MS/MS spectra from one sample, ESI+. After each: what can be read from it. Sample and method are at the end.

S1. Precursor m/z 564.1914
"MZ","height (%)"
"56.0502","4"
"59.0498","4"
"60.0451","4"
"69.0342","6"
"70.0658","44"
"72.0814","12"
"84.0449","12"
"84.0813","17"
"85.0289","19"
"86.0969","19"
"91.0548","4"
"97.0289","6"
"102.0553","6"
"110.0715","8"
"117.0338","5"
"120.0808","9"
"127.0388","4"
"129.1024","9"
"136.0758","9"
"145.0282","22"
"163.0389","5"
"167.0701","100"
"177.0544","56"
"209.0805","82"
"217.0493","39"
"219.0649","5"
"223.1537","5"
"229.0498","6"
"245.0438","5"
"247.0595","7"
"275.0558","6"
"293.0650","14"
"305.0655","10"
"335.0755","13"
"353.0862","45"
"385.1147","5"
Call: Ion formula C23H34NO15+; adduct and structure open. CE 27.5.
Peak formulas, by exact mass: 69.0342 C4H5O+; 85.0289 C4H5O2+; 97.0289 C5H5O2+; 117.0338 C8H5O+; 145.0282 C9H5O2+; 163.0389 C9H7O3+; 167.0701 C9H11O3+; 177.0544 C10H9O3+; 209.0805 C11H13O4+; 217.0493 C12H9O4+; 219.0649 C12H11O4+; 223.1537 C10H23O5+; 229.0498 C13H9O4+; 245.0438 C13H9O5+; 247.0595 C13H11O5+; 275.0558 C14H11O6+; 293.0650 C14H13O7+; 305.0655 C15H13O7+; 353.0862 C16H17O9+; 385.1147 C17H21O10+ (loss of C6H13NO5)

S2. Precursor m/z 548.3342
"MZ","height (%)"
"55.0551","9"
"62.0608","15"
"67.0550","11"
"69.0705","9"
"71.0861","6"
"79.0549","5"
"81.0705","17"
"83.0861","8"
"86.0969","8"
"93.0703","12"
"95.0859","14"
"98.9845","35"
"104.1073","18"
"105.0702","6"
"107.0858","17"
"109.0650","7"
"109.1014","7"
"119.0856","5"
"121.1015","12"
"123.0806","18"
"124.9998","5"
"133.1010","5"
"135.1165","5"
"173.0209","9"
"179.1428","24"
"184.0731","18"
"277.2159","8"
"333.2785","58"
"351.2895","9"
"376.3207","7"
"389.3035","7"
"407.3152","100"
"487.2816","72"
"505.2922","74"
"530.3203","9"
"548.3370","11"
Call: Ion formula C27H51NO8P+; adduct and structure open. Class: Glycerophospholipids. CE 27.5.
Peak formulas, by exact mass: 55.0551 C4H7+; 62.0608 C2H8NO+; 67.0550 C5H7+; 69.0705 C5H9+; 71.0861 C5H11+; 79.0549 C6H7+; 81.0705 C6H9+; 83.0861 C6H11+; 86.0969 C5H12N+; 93.0703 C7H9+; 95.0859 C7H11+; 98.9845 H4O4P+; 104.1073 C5H14NO+; 105.0702 C8H9+; 107.0858 C8H11+; 109.0650 C7H9O+; 109.1014 C8H13+; 119.0856 C9H11+; 121.1015 C9H13+; 123.0806 C8H11O+; 124.9998 C2H6O4P+; 133.1010 C10H13+; 135.1165 C10H15+; 173.0209 C3H10O6P+; 179.1428 C12H19O+; 184.0731 C5H15NO4P+; 277.2159 C18H29O2+; 333.2785 C22H37O2+; 351.2895 C22H39O3+ (loss of C5H12NO5P); 376.3207 C24H42NO2+ (loss of C3H9O6P); 407.3152 C25H43O4+ (loss of C2H8NO4P); 487.2816 C25H44O7P+ (loss of C2H7NO); 505.2922 C25H46O8P+ (loss of C2H5N); 548.3370 C27H51NO8P+ precursor

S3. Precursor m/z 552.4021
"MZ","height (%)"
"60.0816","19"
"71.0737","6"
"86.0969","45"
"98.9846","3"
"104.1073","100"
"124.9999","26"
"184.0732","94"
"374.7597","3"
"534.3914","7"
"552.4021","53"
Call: Lipid: LPC 20:0 (C28H58NO7P, [M+H]+). The spectrum gives chain length, not branching or attachment site. CE 27.5.
Peak formulas, by exact mass: 60.0816 C3H10N+; 86.0969 C5H12N+; 104.1073 C5H14NO+; 124.9999 C2H6O4P+; 184.0732 C5H15NO4P+; 534.3914 C28H57NO6P+ (loss of H2O); 552.4021 C28H59NO7P+ precursor

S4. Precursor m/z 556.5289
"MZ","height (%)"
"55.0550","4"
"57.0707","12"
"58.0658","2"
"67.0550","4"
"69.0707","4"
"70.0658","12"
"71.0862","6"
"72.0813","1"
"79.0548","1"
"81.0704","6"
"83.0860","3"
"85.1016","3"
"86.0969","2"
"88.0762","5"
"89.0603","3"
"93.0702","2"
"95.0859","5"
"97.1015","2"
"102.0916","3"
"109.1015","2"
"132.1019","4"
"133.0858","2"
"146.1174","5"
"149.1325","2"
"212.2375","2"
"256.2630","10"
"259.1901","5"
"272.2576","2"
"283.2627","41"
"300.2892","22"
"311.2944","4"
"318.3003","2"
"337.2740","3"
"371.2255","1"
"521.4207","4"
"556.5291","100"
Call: Ion formula probably C34H70NO4+. CE 27.5.
Peak formulas, by exact mass: 55.0550 C4H7+; 57.0707 C4H9+; 67.0550 C5H7+; 69.0707 C5H9+; 70.0658 C4H8N+; 71.0862 C5H11+; 81.0704 C6H9+; 83.0860 C6H11+; 85.1016 C6H13+; 86.0969 C5H12N+; 88.0762 C4H10NO+; 95.0859 C7H11+; 97.1015 C7H13+; 102.0916 C5H12NO+; 109.1015 C8H13+; 132.1019 C6H14NO2+; 146.1174 C7H16NO2+; 212.2375 C14H30N+; 256.2630 C16H34NO+; 259.1901 C14H27O4+; 272.2576 C16H34NO2+; 283.2627 C18H35O2+; 300.2892 C18H38NO2+; 311.2944 C20H39O2+; 556.5291 C34H70NO4+ precursor

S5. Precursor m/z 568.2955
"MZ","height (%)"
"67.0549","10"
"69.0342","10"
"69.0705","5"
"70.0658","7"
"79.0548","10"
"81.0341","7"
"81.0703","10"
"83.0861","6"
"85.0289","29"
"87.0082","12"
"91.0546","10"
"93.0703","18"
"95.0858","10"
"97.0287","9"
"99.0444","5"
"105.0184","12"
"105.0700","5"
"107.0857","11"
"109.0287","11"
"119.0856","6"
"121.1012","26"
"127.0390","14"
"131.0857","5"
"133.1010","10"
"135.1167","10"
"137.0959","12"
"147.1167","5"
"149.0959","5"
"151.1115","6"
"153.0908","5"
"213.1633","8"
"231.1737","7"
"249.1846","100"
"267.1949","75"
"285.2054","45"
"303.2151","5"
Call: Ion C25H46NO13+, likely [M+NH4]+ of C25H42O13; structure open. CE 27.5.
Peak formulas, by exact mass: 67.0549 C5H7+; 69.0342 C4H5O+; 69.0705 C5H9+; 79.0548 C6H7+; 81.0341 C5H5O+; 81.0703 C6H9+; 83.0861 C6H11+; 85.0289 C4H5O2+; 87.0082 C3H3O3+; 91.0546 C7H7+; 93.0703 C7H9+; 95.0858 C7H11+; 97.0287 C5H5O2+; 99.0444 C5H7O2+; 105.0184 C3H5O4+; 105.0700 C8H9+; 107.0857 C8H11+; 109.0287 C6H5O2+; 119.0856 C9H11+; 121.1012 C9H13+; 127.0390 C6H7O3+; 131.0857 C10H11+; 133.1010 C10H13+; 135.1167 C10H15+; 137.0959 C9H13O+; 147.1167 C11H15+; 149.0959 C10H13O+; 151.1115 C10H15O+; 153.0908 C9H13O2+; 213.1633 C16H21+; 231.1737 C16H23O+; 249.1846 C16H25O2+; 267.1949 C16H27O3+; 285.2054 C16H29O4+

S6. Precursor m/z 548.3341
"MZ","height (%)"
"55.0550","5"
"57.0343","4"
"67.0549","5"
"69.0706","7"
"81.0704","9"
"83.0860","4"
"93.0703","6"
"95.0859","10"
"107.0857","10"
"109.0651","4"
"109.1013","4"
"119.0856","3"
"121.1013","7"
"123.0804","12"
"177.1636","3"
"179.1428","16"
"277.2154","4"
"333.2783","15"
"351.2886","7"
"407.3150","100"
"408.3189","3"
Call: Ion formula C27H51NO8P+; adduct and structure open. Class: Glycerophospholipids. CE 27.5.
Peak formulas, by exact mass: 55.0550 C4H7+; 57.0343 C3H5O+; 67.0549 C5H7+; 69.0706 C5H9+; 81.0704 C6H9+; 83.0860 C6H11+; 93.0703 C7H9+; 95.0859 C7H11+; 107.0857 C8H11+; 109.0651 C7H9O+; 109.1013 C8H13+; 121.1013 C9H13+; 123.0804 C8H11O+; 179.1428 C12H19O+; 277.2154 C18H29O2+; 333.2783 C22H37O2+; 351.2886 C22H39O3+ (loss of C5H12NO5P); 407.3150 C25H43O4+ (loss of C2H8NO4P)

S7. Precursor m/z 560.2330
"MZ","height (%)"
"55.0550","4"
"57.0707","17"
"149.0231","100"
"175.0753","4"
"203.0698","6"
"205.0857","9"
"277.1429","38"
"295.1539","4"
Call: Ion C25H38NO13+, likely [M+NH4]+ of C25H34O13; structure open. CE 27.5.
Peak formulas, by exact mass: 55.0550 C4H7+; 57.0707 C4H9+; 149.0231 C8H5O3+; 175.0753 C11H11O2+; 203.0698 C12H11O3+; 205.0857 C12H13O3+; 277.1429 C16H21O4+

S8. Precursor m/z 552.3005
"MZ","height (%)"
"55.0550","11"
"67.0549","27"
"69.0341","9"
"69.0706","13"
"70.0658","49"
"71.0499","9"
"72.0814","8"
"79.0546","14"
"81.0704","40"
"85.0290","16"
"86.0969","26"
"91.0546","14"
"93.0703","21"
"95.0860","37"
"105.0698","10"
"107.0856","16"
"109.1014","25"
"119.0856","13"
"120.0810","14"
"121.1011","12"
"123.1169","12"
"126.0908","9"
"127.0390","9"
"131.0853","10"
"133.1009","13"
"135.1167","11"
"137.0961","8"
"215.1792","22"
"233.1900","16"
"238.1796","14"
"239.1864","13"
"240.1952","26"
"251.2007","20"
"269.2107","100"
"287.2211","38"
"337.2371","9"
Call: Ion formula C25H46NO12+; adduct and structure open. CE 27.5.
Peak formulas, by exact mass: 55.0550 C4H7+; 67.0549 C5H7+; 69.0341 C4H5O+; 69.0706 C5H9+; 71.0499 C4H7O+; 79.0546 C6H7+; 81.0704 C6H9+; 85.0290 C4H5O2+; 91.0546 C7H7+; 93.0703 C7H9+; 95.0860 C7H11+; 105.0698 C8H9+; 107.0856 C8H11+; 109.1014 C8H13+; 119.0856 C9H11+; 121.1011 C9H13+; 123.1169 C9H15+; 127.0390 C6H7O3+; 131.0853 C10H11+; 133.1009 C10H13+; 135.1167 C10H15+; 137.0961 C9H13O+; 215.1792 C16H23+; 233.1900 C16H25O+; 238.1796 C14H24NO2+; 240.1952 C14H26NO2+; 251.2007 C16H27O2+; 269.2107 C16H29O3+; 287.2211 C16H31O4+; 337.2371 C20H33O4+

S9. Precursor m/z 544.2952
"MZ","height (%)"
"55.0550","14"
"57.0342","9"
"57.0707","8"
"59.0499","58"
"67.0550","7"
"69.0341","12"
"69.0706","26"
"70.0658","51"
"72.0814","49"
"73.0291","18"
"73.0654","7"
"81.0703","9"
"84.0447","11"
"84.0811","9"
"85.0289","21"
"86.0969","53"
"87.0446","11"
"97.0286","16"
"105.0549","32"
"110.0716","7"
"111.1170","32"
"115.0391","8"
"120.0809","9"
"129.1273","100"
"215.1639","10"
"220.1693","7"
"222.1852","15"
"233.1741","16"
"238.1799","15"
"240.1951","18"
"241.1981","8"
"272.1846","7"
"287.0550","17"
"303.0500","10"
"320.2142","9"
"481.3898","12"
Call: Ion formula C23H46NO13+; adduct and structure open. CE 27.5.
Peak formulas, by exact mass: 55.0550 C4H7+; 57.0342 C3H5O+; 57.0707 C4H9+; 59.0499 C3H7O+; 67.0550 C5H7+; 69.0341 C4H5O+; 69.0706 C5H9+; 73.0291 C3H5O2+; 73.0654 C4H9O+; 81.0703 C6H9+; 85.0289 C4H5O2+; 87.0446 C4H7O2+; 97.0286 C5H5O2+; 105.0549 C4H9O3+; 111.1170 C8H15+; 115.0391 C5H7O3+; 129.1273 C8H17O+; 215.1639 C12H23O3+; 220.1693 C14H22NO+; 222.1852 C14H24NO+; 233.1741 C12H25O4+; 238.1799 C14H24NO2+; 240.1951 C14H26NO2+; 287.0550 C15H11O6+

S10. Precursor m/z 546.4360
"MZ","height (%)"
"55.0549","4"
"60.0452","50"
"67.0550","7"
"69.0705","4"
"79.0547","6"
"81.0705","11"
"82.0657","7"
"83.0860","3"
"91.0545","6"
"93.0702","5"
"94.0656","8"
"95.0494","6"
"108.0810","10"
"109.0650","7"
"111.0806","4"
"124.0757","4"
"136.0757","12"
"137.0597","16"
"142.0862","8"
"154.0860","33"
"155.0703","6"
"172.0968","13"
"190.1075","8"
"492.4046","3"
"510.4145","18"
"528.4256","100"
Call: Best formula C30H59NO7 as [M+H]+; not identified further. CE 27.5.
Peak formulas, by exact mass: 60.0452 C2H6NO+; 67.0550 C5H7+; 79.0547 C6H7+; 81.0705 C6H9+; 82.0657 C5H8N+; 91.0545 C7H7+; 93.0702 C7H9+; 94.0656 C6H8N+; 95.0494 C6H7O+; 108.0810 C7H10N+; 109.0650 C7H9O+; 111.0806 C7H11O+; 136.0757 C8H10NO+; 137.0597 C8H9O2+; 142.0862 C7H12NO2+; 154.0860 C8H12NO2+; 155.0703 C8H11O3+; 172.0968 C8H14NO3+; 190.1075 C8H16NO4+; 510.4145 C30H56NO5+ (loss of 2 H2O); 528.4256 C30H58NO6+ (loss of H2O)

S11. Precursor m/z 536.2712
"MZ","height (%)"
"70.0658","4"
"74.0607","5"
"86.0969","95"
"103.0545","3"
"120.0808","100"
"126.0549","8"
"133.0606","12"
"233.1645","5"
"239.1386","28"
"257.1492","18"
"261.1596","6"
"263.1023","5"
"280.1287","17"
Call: Ion formula C25H38N5O8+; adduct and structure open. Class: Polypeptides. CE 27.5.
Peak formulas, by exact mass: 70.0658 C4H8N+; 74.0607 C3H8NO+; 86.0969 C5H12N+; 120.0808 C8H10N+; 126.0549 C6H8NO2+; 133.0606 C4H9N2O3+; 233.1645 C14H21N2O+; 239.1386 C12H19N2O3+; 257.1492 C12H21N2O4+; 261.1596 C15H21N2O2+; 263.1023 C13H15N2O4+; 280.1287 C13H18N3O4+

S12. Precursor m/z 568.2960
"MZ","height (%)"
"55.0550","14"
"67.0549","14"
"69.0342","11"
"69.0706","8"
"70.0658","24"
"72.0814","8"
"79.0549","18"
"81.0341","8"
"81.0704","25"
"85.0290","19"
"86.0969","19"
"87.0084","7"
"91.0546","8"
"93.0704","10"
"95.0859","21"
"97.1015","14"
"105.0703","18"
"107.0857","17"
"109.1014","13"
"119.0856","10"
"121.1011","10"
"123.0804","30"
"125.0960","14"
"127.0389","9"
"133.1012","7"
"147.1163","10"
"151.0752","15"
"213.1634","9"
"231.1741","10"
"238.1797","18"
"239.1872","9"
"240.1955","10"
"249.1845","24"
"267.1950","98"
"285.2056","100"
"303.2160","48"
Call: Ion formula C25H46NO13+; adduct and structure open. CE 27.5.
Peak formulas, by exact mass: 55.0550 C4H7+; 67.0549 C5H7+; 69.0342 C4H5O+; 69.0706 C5H9+; 79.0549 C6H7+; 81.0341 C5H5O+; 81.0704 C6H9+; 85.0290 C4H5O2+; 87.0084 C3H3O3+; 91.0546 C7H7+; 93.0704 C7H9+; 95.0859 C7H11+; 97.1015 C7H13+; 105.0703 C8H9+; 107.0857 C8H11+; 109.1014 C8H13+; 119.0856 C9H11+; 121.1011 C9H13+; 123.0804 C8H11O+; 125.0960 C8H13O+; 127.0389 C6H7O3+; 133.1012 C10H13+; 147.1163 C11H15+; 151.0752 C9H11O2+; 213.1634 C16H21+; 231.1741 C16H23O+; 238.1797 C14H24NO2+; 240.1955 C14H26NO2+; 249.1845 C16H25O2+; 267.1950 C16H27O3+; 285.2056 C16H29O4+; 303.2160 C16H31O5+

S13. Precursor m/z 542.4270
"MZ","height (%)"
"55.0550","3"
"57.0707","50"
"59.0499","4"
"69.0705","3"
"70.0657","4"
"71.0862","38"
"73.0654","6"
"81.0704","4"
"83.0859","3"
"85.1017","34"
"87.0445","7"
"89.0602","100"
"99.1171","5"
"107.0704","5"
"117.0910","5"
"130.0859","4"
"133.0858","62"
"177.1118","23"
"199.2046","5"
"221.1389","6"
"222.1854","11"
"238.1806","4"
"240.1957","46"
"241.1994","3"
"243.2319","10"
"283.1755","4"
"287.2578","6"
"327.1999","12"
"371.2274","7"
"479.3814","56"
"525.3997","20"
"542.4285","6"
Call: Ion formula C27H60NO9+; adduct and structure open. Class: Organooxygen compounds. CE 27.5.
Peak formulas, by exact mass: 57.0707 C4H9+; 71.0862 C5H11+; 73.0654 C4H9O+; 81.0704 C6H9+; 85.1017 C6H13+; 87.0445 C4H7O2+; 89.0602 C4H9O2+; 99.1171 C7H15+; 107.0704 C4H11O3+; 117.0910 C6H13O2+; 133.0858 C6H13O3+; 177.1118 C8H17O4+; 221.1389 C10H21O5+; 222.1854 C14H24NO+; 240.1957 C14H26NO2+; 243.2319 C15H31O2+; 287.2578 C17H35O3+; 371.2274 C16H35O9+ (loss of C11H25N); 525.3997 C27H57O9+ (loss of NH3); 542.4285 C27H60NO9+ precursor

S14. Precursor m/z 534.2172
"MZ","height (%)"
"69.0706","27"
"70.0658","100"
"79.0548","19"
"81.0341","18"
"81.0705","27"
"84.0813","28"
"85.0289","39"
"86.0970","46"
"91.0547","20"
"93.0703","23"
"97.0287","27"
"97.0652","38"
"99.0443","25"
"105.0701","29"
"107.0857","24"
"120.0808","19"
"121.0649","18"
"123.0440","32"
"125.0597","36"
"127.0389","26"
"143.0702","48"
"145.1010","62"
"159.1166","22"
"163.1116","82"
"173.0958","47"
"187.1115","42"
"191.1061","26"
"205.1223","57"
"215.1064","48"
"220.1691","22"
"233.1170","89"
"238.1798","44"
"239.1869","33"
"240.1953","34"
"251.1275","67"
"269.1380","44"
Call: Ion formula probably C23H36NO13+. CE 27.5.
Peak formulas, by exact mass: 69.0706 C5H9+; 79.0548 C6H7+; 81.0341 C5H5O+; 81.0705 C6H9+; 85.0289 C4H5O2+; 91.0547 C7H7+; 93.0703 C7H9+; 97.0287 C5H5O2+; 97.0652 C6H9O+; 99.0443 C5H7O2+; 105.0701 C8H9+; 107.0857 C8H11+; 121.0649 C8H9O+; 123.0440 C7H7O2+; 125.0597 C7H9O2+; 127.0389 C6H7O3+; 143.0702 C7H11O3+; 145.1010 C11H13+; 159.1166 C12H15+; 163.1116 C11H15O+; 173.0958 C12H13O+; 187.1115 C13H15O+; 191.1061 C12H15O2+; 205.1223 C13H17O2+; 215.1064 C14H15O2+; 220.1691 C14H22NO+; 233.1170 C14H17O3+; 238.1798 C14H24NO2+; 240.1953 C14H26NO2+; 251.1275 C14H19O4+; 269.1380 C14H21O5+

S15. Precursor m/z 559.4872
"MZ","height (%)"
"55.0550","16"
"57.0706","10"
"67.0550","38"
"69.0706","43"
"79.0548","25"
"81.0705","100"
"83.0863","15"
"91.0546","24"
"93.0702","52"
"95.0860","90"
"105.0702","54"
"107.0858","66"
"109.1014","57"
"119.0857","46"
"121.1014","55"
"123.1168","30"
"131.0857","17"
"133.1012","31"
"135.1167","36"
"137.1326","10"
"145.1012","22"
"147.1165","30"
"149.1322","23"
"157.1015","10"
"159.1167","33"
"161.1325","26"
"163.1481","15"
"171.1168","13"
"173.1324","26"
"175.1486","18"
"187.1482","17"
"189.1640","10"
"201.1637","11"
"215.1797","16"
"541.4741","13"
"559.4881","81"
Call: Level 4: C40H62O | [M+H]+. CE 27.5.
Peak formulas, by exact mass: 55.0550 C4H7+; 57.0706 C4H9+; 67.0550 C5H7+; 69.0706 C5H9+; 79.0548 C6H7+; 81.0705 C6H9+; 83.0863 C6H11+; 91.0546 C7H7+; 93.0702 C7H9+; 95.0860 C7H11+; 105.0702 C8H9+; 107.0858 C8H11+; 109.1014 C8H13+; 119.0857 C9H11+; 121.1014 C9H13+; 123.1168 C9H15+; 131.0857 C10H11+; 133.1012 C10H13+; 135.1167 C10H15+; 137.1326 C10H17+; 145.1012 C11H13+; 147.1165 C11H15+; 149.1322 C11H17+; 157.1015 C12H13+; 159.1167 C12H15+; 161.1325 C12H17+; 163.1481 C12H19+; 171.1168 C13H15+; 173.1324 C13H17+; 175.1486 C13H19+; 187.1482 C14H19+; 189.1640 C14H21+; 201.1637 C15H21+; 215.1797 C16H23+; 559.4881 C40H63O+ precursor

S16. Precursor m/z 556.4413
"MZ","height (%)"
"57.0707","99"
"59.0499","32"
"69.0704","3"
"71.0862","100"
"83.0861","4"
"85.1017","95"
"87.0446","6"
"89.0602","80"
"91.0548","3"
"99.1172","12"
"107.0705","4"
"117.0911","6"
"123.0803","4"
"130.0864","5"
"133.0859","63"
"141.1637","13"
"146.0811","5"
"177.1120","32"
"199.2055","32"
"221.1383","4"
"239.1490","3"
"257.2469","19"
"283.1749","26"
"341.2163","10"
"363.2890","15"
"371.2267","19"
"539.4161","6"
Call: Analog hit: Polidocanol | CCCCCCCCCCCCOCCOCCOCCOCCOCCOCCOCCOCCOCCO | [M+NH4]+ | delta -44.0262 | -C2H4O. Ion C28H62NO9+, neutral C28H58O9. Treat the relationship as a lead only. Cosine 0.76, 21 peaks. CE 27.5.
Peak formulas, by exact mass: 57.0707 C4H9+; 69.0704 C5H9+; 71.0862 C5H11+; 83.0861 C6H11+; 85.1017 C6H13+; 87.0446 C4H7O2+; 89.0602 C4H9O2+; 99.1172 C7H15+; 107.0705 C4H11O3+; 117.0911 C6H13O2+; 133.0859 C6H13O3+; 177.1120 C8H17O4+; 221.1383 C10H21O5+; 239.1490 C10H23O6+; 257.2469 C16H33O2+; 283.1749 C12H27O7+; 371.2267 C16H35O9+ (loss of C12H27N); 539.4161 C28H59O9+ (loss of NH3)

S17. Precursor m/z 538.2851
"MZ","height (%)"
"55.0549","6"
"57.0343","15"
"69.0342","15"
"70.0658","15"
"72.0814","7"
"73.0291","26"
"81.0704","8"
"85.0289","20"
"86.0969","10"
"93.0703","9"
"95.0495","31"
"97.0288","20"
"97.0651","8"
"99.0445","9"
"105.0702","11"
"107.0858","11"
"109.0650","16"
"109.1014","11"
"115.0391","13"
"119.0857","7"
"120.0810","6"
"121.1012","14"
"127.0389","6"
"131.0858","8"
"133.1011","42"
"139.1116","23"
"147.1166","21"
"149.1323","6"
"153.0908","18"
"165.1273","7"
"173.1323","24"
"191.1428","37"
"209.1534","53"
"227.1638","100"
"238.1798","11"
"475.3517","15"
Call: Ion C24H44NO12+, likely [M+NH4]+ of C24H40O12; structure open. CE 27.5.
Peak formulas, by exact mass: 55.0549 C4H7+; 57.0343 C3H5O+; 69.0342 C4H5O+; 73.0291 C3H5O2+; 81.0704 C6H9+; 85.0289 C4H5O2+; 93.0703 C7H9+; 95.0495 C6H7O+; 97.0288 C5H5O2+; 97.0651 C6H9O+; 99.0445 C5H7O2+; 105.0702 C8H9+; 107.0858 C8H11+; 109.0650 C7H9O+; 109.1014 C8H13+; 115.0391 C5H7O3+; 119.0857 C9H11+; 121.1012 C9H13+; 127.0389 C6H7O3+; 131.0858 C10H11+; 133.1011 C10H13+; 139.1116 C9H15O+; 147.1166 C11H15+; 149.1323 C11H17+; 153.0908 C9H13O2+; 165.1273 C11H17O+; 173.1323 C13H17+; 191.1428 C13H19O+; 209.1534 C13H21O2+; 227.1638 C13H23O3+; 238.1798 C14H24NO2+

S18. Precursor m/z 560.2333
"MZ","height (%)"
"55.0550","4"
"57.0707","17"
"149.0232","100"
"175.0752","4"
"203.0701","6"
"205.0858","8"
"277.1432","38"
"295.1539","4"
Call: Ion C25H38NO13+, likely [M+NH4]+ of C25H34O13; structure open. CE 27.5.
Peak formulas, by exact mass: 55.0550 C4H7+; 57.0707 C4H9+; 149.0232 C8H5O3+; 175.0752 C11H11O2+; 203.0701 C12H11O3+; 205.0858 C12H13O3+; 277.1432 C16H21O4+

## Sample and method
Source given for the study: Carica papaya
Acquired on: Q Exactive
Project: Reference metabolome of Carica papaya, several tissues, redundant spectra removed
